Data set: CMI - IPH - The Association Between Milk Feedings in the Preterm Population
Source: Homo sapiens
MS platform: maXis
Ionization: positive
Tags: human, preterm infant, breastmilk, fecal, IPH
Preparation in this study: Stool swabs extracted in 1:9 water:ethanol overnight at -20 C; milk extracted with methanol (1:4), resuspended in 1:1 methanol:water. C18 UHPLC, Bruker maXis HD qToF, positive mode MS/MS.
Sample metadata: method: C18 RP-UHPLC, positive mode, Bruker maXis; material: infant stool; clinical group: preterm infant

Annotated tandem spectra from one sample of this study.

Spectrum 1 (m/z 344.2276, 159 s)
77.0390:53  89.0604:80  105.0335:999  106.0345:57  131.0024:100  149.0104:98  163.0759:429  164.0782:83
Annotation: heptaethylene glycol, OCCOCCOCCOCCOCCOCCOCCO; C14H30O8, [M+NH4]+. No standard was run. Confidence 0.91.
Fragment ions: 77.0390 = C6H5+; 89.0604 = C4H9O2+ from *CCOCCO; 105.0335 = C7H5O+; 163.0759 = C10H11O2+
Chance of each structure for C14H30O8 [M+NH4]+: heptaethylene glycol, OCCOCCOCCOCCOCCOCCOCCO 0.91; something else 0.09

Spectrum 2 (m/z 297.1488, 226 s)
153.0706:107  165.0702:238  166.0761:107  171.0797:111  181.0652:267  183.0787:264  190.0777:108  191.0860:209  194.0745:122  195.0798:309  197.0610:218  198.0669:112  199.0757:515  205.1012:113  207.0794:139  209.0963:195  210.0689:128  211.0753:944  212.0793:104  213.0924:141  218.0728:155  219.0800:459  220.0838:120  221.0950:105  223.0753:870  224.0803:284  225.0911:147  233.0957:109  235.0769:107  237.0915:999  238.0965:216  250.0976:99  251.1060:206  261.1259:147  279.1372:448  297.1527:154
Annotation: Ion formula C19H21O3+; adduct and structure open. Confidence 1.00.
Fragment ions: 153.0706 = C12H9+; 165.0702 = C13H9+; 171.0797 = C12H11O+; 181.0652 = C13H9O+; 190.0777 = C15H10+•; 191.0860 = C15H11+; 195.0798 = C14H11O+; 197.0610 = C13H9O2+; 198.0669 = C13H10O2+•; 199.0757 = C13H11O2+; 205.1012 = C16H13+; 207.0794 = C15H11O+; 209.0963 = C15H13O+; 210.0689 = C14H10O2+•; 211.0753 = C14H11O2+; 213.0924 = C14H13O2+; 218.0728 = C16H10O+•; 219.0800 = C16H11O+; 221.0950 = C16H13O+; 223.0753 = C15H11O2+; 225.0911 = C15H13O2+; 233.0957 = C17H13O+; 235.0769 = C16H11O2+; 237.0915 = C16H13O2+; 251.1060 = C17H15O2+; 261.1259 = C19H17O+; 279.1372 = C19H19O2+

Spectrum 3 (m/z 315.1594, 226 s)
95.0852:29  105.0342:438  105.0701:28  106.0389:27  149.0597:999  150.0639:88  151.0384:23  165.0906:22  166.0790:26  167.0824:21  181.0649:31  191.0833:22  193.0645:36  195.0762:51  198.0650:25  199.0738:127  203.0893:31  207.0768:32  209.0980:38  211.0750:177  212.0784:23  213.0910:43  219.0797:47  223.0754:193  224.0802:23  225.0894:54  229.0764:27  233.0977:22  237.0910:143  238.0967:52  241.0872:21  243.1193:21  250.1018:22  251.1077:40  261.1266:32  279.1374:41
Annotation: C19H23O4+; most likely C19H22O4 as [M+H]+. No structure assigned. Confidence 0.90.
Fragment ions: 105.0342 = C7H5O+; 149.0597 = C9H9O2+; 211.0750 = C14H11O2+; 213.0910 = C14H13O2+; 219.0797 = C16H11O+; 237.0910 = C16H13O2+; 279.1374 = C19H19O2+

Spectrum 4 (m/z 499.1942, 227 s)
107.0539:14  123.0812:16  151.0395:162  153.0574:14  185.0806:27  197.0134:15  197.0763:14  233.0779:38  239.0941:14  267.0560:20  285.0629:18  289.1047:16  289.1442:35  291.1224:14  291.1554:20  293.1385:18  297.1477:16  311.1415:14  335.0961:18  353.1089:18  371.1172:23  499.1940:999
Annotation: C25H32NaO9+; most likely C25H32O9 as [M+Na]+. No structure assigned. Another ion of the same compound would help confirm this. Confidence 0.93.
Fragment ions: 123.0812 = C8H11O+; 151.0395 = C8H7O3+; 185.0806 = C9H13O4+; 233.0779 = C11H14NaO4+; 289.1047 = C14H18NaO5+; 289.1442 = C17H21O4+; 291.1224 = C16H19O5+; 291.1554 = C15H24NaO4+; 293.1385 = C16H21O5+; 311.1415 = C23H19O+; 499.1940 = precursor

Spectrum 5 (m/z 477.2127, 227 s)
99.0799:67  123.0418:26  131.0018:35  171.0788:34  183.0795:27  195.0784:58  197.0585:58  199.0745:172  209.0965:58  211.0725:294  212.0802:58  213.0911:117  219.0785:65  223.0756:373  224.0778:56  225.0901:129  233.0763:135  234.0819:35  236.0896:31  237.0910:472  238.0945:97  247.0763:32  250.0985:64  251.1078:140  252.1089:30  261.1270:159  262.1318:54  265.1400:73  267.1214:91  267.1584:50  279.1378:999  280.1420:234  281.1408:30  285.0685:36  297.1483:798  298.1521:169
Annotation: C25H33O9+; most likely C25H32O9 as [M+H]+. No structure assigned. Confidence 0.97.
Fragment ions: 99.0799 = C6H11O+; 197.0585 = C13H9O2+; 199.0745 = C13H11O2+; 209.0965 = C15H13O+; 213.0911 = C14H13O2+; 223.0756 = C15H11O2+; 225.0901 = C15H13O2+; 237.0910 = C16H13O2+; 251.1078 = C17H15O2+; 261.1270 = C19H17O+; 267.1214 = C14H19O5+; 267.1584 = C15H23O4+; 279.1378 = C19H19O2+; 297.1483 = C19H21O3+

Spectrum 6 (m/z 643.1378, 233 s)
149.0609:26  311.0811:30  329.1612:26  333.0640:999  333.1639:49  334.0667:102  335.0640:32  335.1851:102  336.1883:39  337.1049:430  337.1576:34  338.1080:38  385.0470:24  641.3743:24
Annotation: Ion formula C24H28N8NaO8S2+; adduct and structure open. Confidence 0.98.

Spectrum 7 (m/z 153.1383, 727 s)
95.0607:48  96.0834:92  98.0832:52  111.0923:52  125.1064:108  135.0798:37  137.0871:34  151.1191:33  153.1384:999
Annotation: Ion formula C9H17N2+; adduct and structure open. Class: Azepanes. Confidence 1.00.
Fragment ions: 95.0607 = C5H7N2+; 111.0923 = C6H11N2+; 125.1064 = C7H13N2+; 153.1384 = precursor
